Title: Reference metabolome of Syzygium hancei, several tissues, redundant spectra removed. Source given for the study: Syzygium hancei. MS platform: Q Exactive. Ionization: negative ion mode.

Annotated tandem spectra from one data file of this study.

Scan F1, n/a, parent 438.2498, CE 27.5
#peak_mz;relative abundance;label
375.2566;2;
375.2174;11;C22H31O5- loss of CH5NO2
367.0080;3;
61.9883;100;
Which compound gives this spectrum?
Ion formula C23H36NO7-; adduct and structure open. Estimated probability 0.90.

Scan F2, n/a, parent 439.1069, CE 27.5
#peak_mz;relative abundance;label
439.1069;100;precursor
409.0969;8;C19H21O8S- loss of CH2O
341.1393;21;C20H21O5- loss of H2O4S
330.1431;8;
329.1394;66;C19H21O5-
326.1159;24;C19H18O5-•
325.1080;4;C19H17O5-
315.1194;6;
314.1162;47;C18H18O5-•
311.0927;29;C18H15O5-
299.0925;23;C17H15O5-
283.0979;10;C17H15O4-
281.0816;5;C17H13O4-
270.0855;4;
269.0822;35;C16H13O4-
121.0296;7;C7H5O2-
96.9601;8;HO4S-
79.9574;25;
What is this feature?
C20H23O9S-; most likely C20H24O9S as [M-H]-. No structure assigned. Class: 2-arylbenzofuran flavonoids. Estimated probability 1.00.

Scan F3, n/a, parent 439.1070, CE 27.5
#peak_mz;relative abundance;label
439.1069;40;precursor
96.9602;100;HO4S-
79.9574;7;
Annotation?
C20H23O9S-; most likely C20H24O9S as [M-H]-. No structure assigned. Estimated probability 0.99.
Structure candidates for C20H24O9S [M-H]-, most likely first: COc1cc(C2Oc3c(OC)cc(CCCO)cc3C2COS(=O)(=O)O)ccc1O (in silico) 0.11; COc1cc(C2c3cc(O)c(OC)cc3CC(CO)C2COS(=O)(=O)O)ccc1O 0.04; not listed 0.85

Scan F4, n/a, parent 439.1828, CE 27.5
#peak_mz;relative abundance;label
379.1609;33;C16H27O10- loss of C2H4O2
367.0089;11;
313.0564;24;
300.9989;10;
195.0663;5;C10H11O4-
169.0144;100;C7H5O5-
151.0037;7;
149.0456;12;C5H9O5-
131.0353;8;C5H7O4-
125.0246;81;C6H5O3-
123.0091;8;
113.0245;9;C5H5O3-
107.0139;12;
101.0245;15;C4H5O3-
89.0245;20;C3H5O3-
85.0295;9;C4H5O2-
71.0139;27;C3H3O2-
59.0138;30;C2H3O2-
Which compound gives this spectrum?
Ion formula C18H31O12-; adduct and structure open. Estimated probability 0.93.

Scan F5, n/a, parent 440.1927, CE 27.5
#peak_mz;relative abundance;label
153.0555;3;
139.0406;6;C7H7O3-
125.0244;3;
61.9884;100;
59.0138;3;
Identity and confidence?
Ion formula probably C21H30NO9-. Estimated probability 0.68.

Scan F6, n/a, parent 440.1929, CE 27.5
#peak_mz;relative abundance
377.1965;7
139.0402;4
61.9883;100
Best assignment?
Ion formula probably C21H30NO9-. Estimated probability 0.68.

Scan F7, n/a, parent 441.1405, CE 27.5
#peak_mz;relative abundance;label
441.1398;80;precursor
265.0930;100;C10H17O8-
235.0612;16;C12H11O5-
193.0508;32;C10H9O4-
191.0717;11;C11H11O3-
176.0478;10;
175.0404;27;C10H7O3-
161.0247;8;C9H5O3-
160.0169;20;
147.0455;7;C9H7O2-
134.0375;40;C8H6O2-•
119.0350;7;C4H7O4-
103.0402;38;C4H7O3-
101.0245;10;C4H5O3-
89.0245;14;C3H5O3-
85.0296;23;C4H5O2-
71.0138;15;C3H3O2-
59.0138;23;C2H3O2-
What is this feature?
Ion formula C20H25O11-; adduct and structure open. Estimated probability 1.00.

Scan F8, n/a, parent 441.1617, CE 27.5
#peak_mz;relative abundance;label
441.1595;2;precursor
179.0562;3;
125.0246;3;
118.0593;3;
117.0559;100;C5H9O3-
101.0245;2;
89.0244;2;
71.0502;17;C4H7O-
71.0139;3;
59.0139;3;
Which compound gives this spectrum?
C17H29O13-; most likely C17H30O13 as [M-H]-. No structure assigned. Estimated probability 0.98.

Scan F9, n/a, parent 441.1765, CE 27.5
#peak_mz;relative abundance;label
441.1771;87;precursor
331.1388;17;
330.1317;26;C15H22O8-•
289.0720;26;
169.0144;54;C7H5O5-
161.0458;10;C6H9O5-
139.0766;16;C8H11O2-
137.0246;6;C7H5O3-
133.0659;15;C9H9O-
125.0245;37;C6H5O3-
119.0351;26;C4H7O4-
113.0246;24;C5H5O3-
109.0297;16;C6H5O2-
101.0245;40;C4H5O3-
89.0245;60;C3H5O3-
85.0297;10;C4H5O2-
71.0139;62;C3H3O2-
59.0138;100;C2H3O2-
Which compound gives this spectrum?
C21H29O10-; most likely C21H30O10 as [M-H]-. No structure assigned. Class: Prenol lipids. Estimated probability 0.97.
Structure candidates for C21H30O10 [M-H]-, most likely first: CC(C=CC1(O)C(C)=CC(=O)CC1(C)COC1OC(CO)C(O)C(O)C1O)=CC(=O)O 0.45; CC(C=CC1(O)C(COC2OC(CO)C(O)C(O)C2O)=CC(=O)CC1(C)C)=CC(=O)O 0.11; not listed 0.44

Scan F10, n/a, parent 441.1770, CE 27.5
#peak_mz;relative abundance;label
441.1766;20;precursor
333.1346;4;C18H21O6-
321.1342;11;C17H21O6-
313.0569;7;C13H13O9-
304.1274;4;
303.1237;42;C17H19O5-
280.1273;10;
279.1238;100;C15H19O5-
235.1342;11;C14H19O3-
169.0144;15;C7H5O5-
151.0038;3;
149.0247;4;
125.0245;29;C6H5O3-
107.0140;3;
96.9601;5;
81.0347;18;C5H5O-
71.0140;4;
59.0138;4;
What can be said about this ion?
C21H29O10-; most likely C21H30O10 as [M-H]-. No structure assigned. Estimated probability 0.99.

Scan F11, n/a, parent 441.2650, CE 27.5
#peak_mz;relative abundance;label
441.2647;21;precursor
301.2170;4;
181.0509;4;C9H9O4-
140.0436;4;
139.0402;100;C7H7O3-
97.0296;8;C5H5O2-
95.0504;4;C6H7O-
71.0502;14;C4H7O-
Annotation?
C27H37O5-; most likely C27H38O5 as [M-H]-. No structure assigned. Estimated probability 0.83.
Structure candidates for C27H38O5 [M-H]-, most likely first: CCC=CCC=CCC=CCCCCCCCC1(O)CC(=O)c2c(cc(O)c(C)c2O)O1 0.05; CCC=CCC=CCC=CCCCCCCCC1(O)CC(=O)c2c(O)cc(O)c(C)c2O1 0.05; not listed 0.90

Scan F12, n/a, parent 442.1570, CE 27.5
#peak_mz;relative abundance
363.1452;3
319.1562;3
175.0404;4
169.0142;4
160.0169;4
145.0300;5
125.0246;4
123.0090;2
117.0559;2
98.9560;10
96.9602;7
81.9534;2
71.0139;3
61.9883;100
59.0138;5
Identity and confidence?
No annotation.

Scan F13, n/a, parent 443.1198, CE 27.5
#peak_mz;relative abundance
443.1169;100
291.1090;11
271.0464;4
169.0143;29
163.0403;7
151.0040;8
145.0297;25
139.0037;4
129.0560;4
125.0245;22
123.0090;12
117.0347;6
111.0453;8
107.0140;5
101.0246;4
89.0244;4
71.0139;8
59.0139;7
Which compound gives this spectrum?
No annotation.

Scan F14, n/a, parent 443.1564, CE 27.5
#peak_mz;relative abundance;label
443.1544;8;precursor
282.1065;4;
281.1032;34;C14H17O6-
177.0556;3;
154.0592;5;
153.0558;100;C8H9O3-
145.0510;3;
125.0608;3;
111.0453;3;
97.0295;2;
85.0660;10;C5H9O-
83.0503;5;C5H7O-
75.0088;2;
59.0139;2;
Identity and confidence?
Ion formula probably C20H27O11-. Estimated probability 0.81.

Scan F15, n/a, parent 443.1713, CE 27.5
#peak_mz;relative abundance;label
443.1701;25;precursor
428.1470;5;
401.1613;5;C22H25O7- loss of C2H2O
383.1507;14;C22H23O6- loss of C2H4O2
355.2123;4;
323.1289;17;C20H19O4-
308.1054;12;C19H16O4-•
293.0822;3;
277.0880;3;
247.0971;4;
240.0438;4;
187.0764;13;C12H11O2-
172.0531;14;C11H8O2-•
171.0455;5;C11H7O2-
144.0582;5;
113.0246;4;
109.0297;5;C6H5O2-
59.0138;100;C2H3O2-
Annotation?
Ion formula C24H27O8-; adduct and structure open. Estimated probability 1.00.

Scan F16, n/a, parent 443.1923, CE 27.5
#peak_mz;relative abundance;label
443.1923;100;precursor
189.1281;2;C13H17O-
119.0352;8;C4H7O4-
113.0246;10;C5H5O3-
111.0452;1;
101.0245;23;C4H5O3-
99.0089;2;
95.0140;2;C5H3O2-
89.0245;18;C3H5O3-
87.0088;1;
85.0295;11;C4H5O2-
83.0138;4;C4H3O2-
73.0295;4;C3H5O2-
72.9932;1;
71.0139;29;C3H3O2-
59.0138;43;C2H3O2-
57.0345;2;C3H5O-
55.0187;2;C3H3O-
Best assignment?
C21H31O10-; most likely C21H32O10 as [M-H]-. No structure assigned. Class: Prenol lipids. Estimated probability 0.98.
Structure candidates for C21H32O10 [M-H]-, most likely first: dihydrophaseic acid 4-O-glucoside, CC(C=CC1(O)C2(C)COC1(C)CC(OC1OC(CO)C(O)C(O)C1O)C2)=CC(=O)O 0.16; not listed 0.84

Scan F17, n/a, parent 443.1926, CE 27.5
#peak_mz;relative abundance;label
443.1968;22;precursor
281.1398;12;C15H21O5-
237.0982;74;C9H17O7-
180.1112;6;
179.1079;100;C11H15O2-
161.0973;26;C11H13O-
161.0456;24;C6H9O5-
137.0244;7;C7H5O3-
135.1182;29;C10H15-
133.1024;7;C10H13-
113.0246;19;C5H5O3-
101.0246;30;C4H5O3-
99.0089;6;C4H3O3-
89.0246;5;C3H5O3-
85.0296;22;C4H5O2-
73.0295;13;C3H5O2-
71.0139;38;C3H3O2-
59.0139;25;C2H3O2-
Annotation?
C21H31O10-; most likely C21H32O10 as [M-H]-. No structure assigned. Estimated probability 0.84.

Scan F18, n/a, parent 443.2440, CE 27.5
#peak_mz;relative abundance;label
443.2440;100;precursor
318.1837;5;
264.1361;2;
263.1289;6;C15H19O4-
249.1139;3;C14H17O4-
221.0820;3;C12H13O4-
207.0664;9;C11H11O4-
194.0584;8;C10H10O4-•
180.0428;17;C9H8O4-•
179.0354;7;C9H7O4-
165.0194;4;C8H5O4-
154.0594;3;
153.0559;57;C8H9O3-
152.0482;3;
124.0532;13;C7H8O2-•
111.0453;3;C6H7O2-
109.0659;4;C7H9O-
85.0659;6;C5H9O-
Which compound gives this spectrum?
C26H35O6-; most likely C26H36O6 as [M-H]-. No structure assigned. Estimated probability 0.99.

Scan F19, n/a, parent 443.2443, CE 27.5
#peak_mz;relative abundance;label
426.2391;9;
425.2345;13;C26H33O5- loss of H2O
384.2280;11;
383.2229;83;C24H31O4- loss of C2H4O2
382.2486;10;
381.2439;74;C25H33O3- loss of CH2O3
343.2287;12;C22H31O3-
179.0352;13;C9H7O4-
166.0273;12;C8H6O4-•
141.0559;10;C7H9O3-
138.0322;16;C7H6O3-•
125.0247;25;C6H5O3-
124.0168;11;C6H4O3-•
123.0453;49;C7H7O2-
99.0452;12;C5H7O2-
95.0503;16;C6H7O-
85.0296;100;C4H5O2-
79.0189;12;C5H3O-
What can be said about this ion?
Ion formula C26H35O6-; adduct and structure open. Estimated probability 1.00.

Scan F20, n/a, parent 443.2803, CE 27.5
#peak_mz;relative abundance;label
443.2812;100;precursor
401.2703;1;C25H37O4- loss of C2H2O
399.2927;2;
399.2176;4;C24H31O5- loss of C3H8
383.2619;2;
369.2438;2;C24H33O3- loss of C3H6O2
301.2176;1;C20H29O2-
237.0777;3;C12H13O5-
183.0662;1;C9H11O4-
181.0506;2;C9H9O4-
169.0510;2;C8H9O4-
151.0402;3;C8H7O3-
141.0559;7;C7H9O3-
139.0404;2;C7H7O3-
123.0452;2;C7H7O2-
113.0610;4;C6H9O2-
109.0659;1;C7H9O-
107.0503;3;C7H7O-
Annotation?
Ion formula C27H39O5-; adduct and structure open. Estimated probability 1.00.

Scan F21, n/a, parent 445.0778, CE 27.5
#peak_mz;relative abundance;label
445.0771;5;precursor
401.0870;8;
274.0118;4;
247.9916;8;
246.9885;100;
230.0222;5;
209.0092;18;C9H5O6-
206.9935;3;
202.9988;38;
202.0272;5;
175.0036;8;
165.0193;11;C8H5O4-
163.0040;6;
147.0089;15;
137.0244;8;C7H5O3-
119.0140;5;
91.0190;4;
59.0139;5;C2H3O2-
Best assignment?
C21H17O11-; most likely C21H18O11 as [M-H]-. No structure assigned. Estimated probability 0.85.

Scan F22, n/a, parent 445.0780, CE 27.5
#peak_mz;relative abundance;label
445.0779;100;precursor
413.0517;26;C20H13O10- loss of CH4O
401.0879;17;C20H17O9- loss of CO2
369.0612;15;C19H13O8- loss of C2H4O3
341.0668;6;C18H13O7-
329.0674;5;C17H13O7-
325.0354;8;C17H9O7-
298.0473;4;
297.0405;6;C16H9O6-
297.0042;5;
270.9885;5;
269.0092;6;
255.0300;4;
242.0224;6;
117.0559;6;C5H9O3-
89.0246;7;C3H5O3-
71.0139;8;C3H3O2-
59.0138;11;C2H3O2-
Annotation?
Ion formula C21H17O11-; adduct and structure open. Estimated probability 1.00.

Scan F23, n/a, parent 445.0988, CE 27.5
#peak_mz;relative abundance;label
445.0984;100;precursor
387.0934;4;C16H19O11- loss of C2H2O2
313.0567;9;C13H13O9-
271.0465;3;C11H11O8-
211.0246;4;C9H7O6-
169.0143;41;C7H5O5-
168.0065;3;
151.0039;10;
139.0039;4;
131.0352;5;C5H7O4-
125.0245;28;C6H5O3-
123.0089;15;
107.0139;7;
101.0246;4;C4H5O3-
85.0294;3;C4H5O2-
73.0295;7;C3H5O2-
71.0138;7;C3H3O2-
59.0138;6;C2H3O2-
Best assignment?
Ion formula C18H21O13-; adduct and structure open. Estimated probability 1.00.

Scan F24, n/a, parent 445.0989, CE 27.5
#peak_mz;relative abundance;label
445.0988;100;precursor
387.0939;4;C16H19O11- loss of C2H2O2
313.0574;9;C13H13O9-
211.0243;4;C9H7O6-
169.0144;42;C7H5O5-
168.0065;3;
151.0038;10;
139.0037;4;
131.0350;5;C5H7O4-
125.0246;29;C6H5O3-
123.0090;14;
113.0244;3;C5H5O3-
107.0141;7;
101.0245;4;C4H5O3-
85.0297;4;C4H5O2-
73.0295;8;C3H5O2-
71.0139;7;C3H3O2-
59.0139;6;C2H3O2-
What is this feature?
Ion formula C18H21O13-; adduct and structure open. Estimated probability 1.00.

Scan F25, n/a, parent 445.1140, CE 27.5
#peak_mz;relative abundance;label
445.1146;78;precursor
301.0355;4;C15H9O7-
300.0280;2;
284.0646;3;
283.0603;33;
282.0534;100;C16H10O5-•
281.0456;14;C16H9O5-
254.0580;2;
253.0504;5;C15H9O4-
165.0195;2;
161.0246;2;
145.0296;3;
123.0091;2;
117.0346;4;
59.0138;5;C2H3O2-
Best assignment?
C22H21O10-; most likely C22H22O10 as [M-H]-. No structure assigned. Class: Flavonoids. Estimated probability 1.00.

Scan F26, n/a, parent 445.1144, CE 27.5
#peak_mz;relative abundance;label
445.1158;95;precursor
401.0881;7;
314.0755;5;
313.0715;49;C17H13O6-
312.0643;70;C17H12O6-•
284.0676;13;
283.0616;66;C16H11O5-
269.0461;10;
267.0665;3;C16H11O4-
256.0699;9;
255.0666;100;C15H11O4-
246.9888;4;
244.0011;3;
241.0509;11;C14H9O4-
209.1184;3;
89.0246;3;
71.0139;4;
59.0139;9;
What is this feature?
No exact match. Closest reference: Juglanin, O=c1c(OC2OC(CO)C(O)C2O)c(-c2ccc(O)cc2)oc2cc(O)cc(O)c12 ([M-H]- 417.0827), shifted by +28.0313 (+C2H4). (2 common, 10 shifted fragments) So [M-H]- of C22H22O10. The scaffold is a hypothesis.

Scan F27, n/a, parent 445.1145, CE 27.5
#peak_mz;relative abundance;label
445.1147;100;precursor
313.0704;20;
312.0642;67;C17H12O6-•
299.0556;7;
284.0677;10;
283.0612;52;C16H11O5-
269.0456;11;C15H9O5-
256.0702;7;
255.0664;81;C15H11O4-
241.0508;13;C14H9O4-
145.0296;8;C9H5O2-
137.0246;21;C7H5O3-
101.0245;7;C4H5O3-
93.0347;11;C6H5O-
89.0246;5;C3H5O3-
85.0295;5;C4H5O2-
71.0139;11;C3H3O2-
59.0139;11;C2H3O2-
Which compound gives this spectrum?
C22H21O10-; most likely C22H22O10 as [M-H]-. No structure assigned. Class: Flavonoids. Estimated probability 0.98.

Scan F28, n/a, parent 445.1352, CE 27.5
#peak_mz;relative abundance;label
445.1347;100;precursor
367.1742;4;
341.1599;7;
294.1275;7;
293.1244;80;C12H21O8-
271.0459;10;C11H11O8-
211.0249;9;C9H7O6-
169.0142;19;C7H5O5-
131.0715;62;C6H11O3-
125.0246;16;C6H5O3-
119.0350;11;C4H7O4-
113.0247;9;C5H5O3-
107.0139;4;
101.0246;14;C4H5O3-
89.0245;26;C3H5O3-
85.0659;11;C5H9O-
71.0138;19;C3H3O2-
59.0138;47;C2H3O2-
Best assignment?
C19H25O12-; most likely C19H26O12 as [M-H]-. No structure assigned. Estimated probability 1.00.

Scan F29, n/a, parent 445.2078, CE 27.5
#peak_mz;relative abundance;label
385.1875;2;
233.1178;2;
209.1183;6;C12H17O3-
205.1236;4;
187.1129;3;
179.0561;3;
161.0458;2;
119.0352;5;C4H7O4-
113.0245;4;C5H5O3-
101.0245;6;C4H5O3-
89.0244;10;C3H5O3-
71.0138;9;C3H3O2-
59.0138;100;C2H3O2-
What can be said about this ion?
C21H33O10-; most likely C21H34O10 as [M-H]-. No structure assigned. Estimated probability 0.72.
Structure candidates, most likely first: CC(C=CC1(O)C(C)(C)CC(OC2OC(CO)C(O)C(O)C2O)CC1(C)O)=CC(=O)O as [M-H]- 0.05; CC(=O)C=CC=C1C(C)(C)CC(OC2OC(CO)C(O)C(O)C2O)CC1(C)O as [M+HCOO]- 0.04; CC(=CCC(COC1OC(CO)C(O)C(O)C1O)C(C)C(=O)O)CC1CC(C)C(=O)O1 as [M-H]- 0.03; not listed 0.88
